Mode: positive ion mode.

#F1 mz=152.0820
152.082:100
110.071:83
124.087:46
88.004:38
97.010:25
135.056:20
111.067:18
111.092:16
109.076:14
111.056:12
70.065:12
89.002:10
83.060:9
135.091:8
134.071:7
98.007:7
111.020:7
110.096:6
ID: The ion is C7H10N3O+. Retention time: 353 s.
Structure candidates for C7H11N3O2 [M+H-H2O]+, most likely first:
- 0.30 3-amino-4-(1H-imidazol-5-yl)butanoic acid, NC(CC(=O)O)Cc1cnc[nH]1
- 0.04 1-Methyl-L-histidine, Cn1cnc(CC(N)C(=O)O)c1
- 0.66 something else
Fragment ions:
- 70.065 C4H8N+ loss of C3H2N2O
- 83.060 C4H7N2+ loss of C3H3NO
- 109.076 C6H9N2+ loss of HNCO
- 110.071 C5H8N3+ loss of C2H2O
- 111.056 C5H7N2O+ loss of C2H3N
- 124.087 C6H10N3+ loss of CO
- 134.071 C7H8N3+ loss of H2O
- 135.056 C7H7N2O+ loss of NH3
- 152.082 precursor

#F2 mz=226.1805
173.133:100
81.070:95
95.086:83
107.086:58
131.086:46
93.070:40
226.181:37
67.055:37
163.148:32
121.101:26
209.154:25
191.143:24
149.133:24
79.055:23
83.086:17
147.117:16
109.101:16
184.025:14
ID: The ion is C13H24NO2+. Retention time: 335 s.
Fragment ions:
- 67.055 C5H7+ loss of C8H17NO2
- 79.055 C6H7+ loss of C7H17NO2
- 81.070 C6H9+ loss of C7H15NO2
- 83.086 C6H11+ loss of C7H13NO2
- 93.070 C7H9+ loss of C6H15NO2
- 95.086 C7H11+ loss of C6H13NO2
- 107.086 C8H11+ loss of C5H13NO2
- 109.101 C8H13+ loss of C5H11NO2
- 121.101 C9H13+ loss of C4H11NO2
- 131.086 C10H11+ loss of C3H13NO2
- 147.117 C11H15+ loss of C2H9NO2
- 149.133 C11H17+ loss of C2H7NO2
- 163.148 C12H19+ loss of CH5NO2
- 173.133 C13H17+ loss of 2 H2O + NH3
- 191.143 C13H19O+ loss of H2O + NH3
- 209.154 C13H21O2+ loss of NH3
- 226.181 precursor

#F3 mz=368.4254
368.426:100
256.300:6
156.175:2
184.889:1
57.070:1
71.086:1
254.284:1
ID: The ion is C25H54N+. Likely class: Organonitrogen compounds. Retention time: 327 s.
Fragment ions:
- 57.070 C4H9+
- 71.086 C5H11+
- 156.175 C10H22N+
- 254.284 C17H36N+ loss of C8H18
- 256.300 C17H38N+ loss of C8H16
- 368.426 precursor

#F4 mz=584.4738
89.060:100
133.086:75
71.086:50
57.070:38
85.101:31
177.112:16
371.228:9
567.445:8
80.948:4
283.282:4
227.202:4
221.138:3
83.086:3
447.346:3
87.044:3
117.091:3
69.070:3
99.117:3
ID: C30H66NO9+; most likely C30H62O9 as [M+NH4]+. No structure assigned. Likely class: Organooxygen compounds. Retention time: 301 s.
Structure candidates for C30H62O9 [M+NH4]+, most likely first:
- 0.50 CCCCCCCCCCCCCCOCCOCCOCCOCCOCCOCCOCCOCCO
- 0.50 something else
Fragment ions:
- 57.070 C4H9+
- 71.086 C5H11+
- 85.101 C6H13+
- 89.060 C4H9O2+
- 133.086 C6H13O3+
- 177.112 C8H17O4+
- 371.228 C16H35O9+

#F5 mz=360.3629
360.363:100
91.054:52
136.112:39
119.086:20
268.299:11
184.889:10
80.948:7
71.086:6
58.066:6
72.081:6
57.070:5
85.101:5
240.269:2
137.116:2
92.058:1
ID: The ion is C25H46N+. Likely class: Benzene and substituted derivatives. Retention time: 318 s.
Fragment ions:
- 57.070 C4H9+
- 58.066 C3H8N+
- 71.086 C5H11+
- 72.081 C4H10N+
- 85.101 C6H13+
- 91.054 C7H7+
- 119.086 C9H11+
- 136.112 C9H14N+
- 240.269 C16H34N+ loss of C9H12
- 268.299 C18H38N+ loss of C7H8
- 360.363 precursor

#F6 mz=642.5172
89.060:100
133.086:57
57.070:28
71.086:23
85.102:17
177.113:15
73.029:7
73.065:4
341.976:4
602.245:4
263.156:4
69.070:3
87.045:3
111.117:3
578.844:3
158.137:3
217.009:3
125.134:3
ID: C33H72NO10+; most likely C33H68O10 as [M+NH4]+. No structure assigned. Likely class: Organooxygen compounds. Retention time: 338 s.
Structure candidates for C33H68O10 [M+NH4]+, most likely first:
- 0.30 CCCCCCCCCCCCCCCOCCOCCOCCOCCOCCOCCOCCOCCOCCO
- 0.70 something else
Fragment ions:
- 57.070 C4H9+
- 71.086 C5H11+
- 73.029 C3H5O2+
- 73.065 C4H9O+
- 85.102 C6H13+
- 89.060 C4H9O2+
- 133.086 C6H13O3+
- 177.113 C8H17O4+

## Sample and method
Acquired on: Q Exactive
Study design: Untargeted LC-MS/MS metabolomics of environmental samples from the Earth Microbiome Project 500 (EMP500) sample set. The runs are samples spread over plates, plus blanks, washes and standard mixes.
Method: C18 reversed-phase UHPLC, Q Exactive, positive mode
Run type: blank
Data set: EMP 500 Metabolomics
Keywords: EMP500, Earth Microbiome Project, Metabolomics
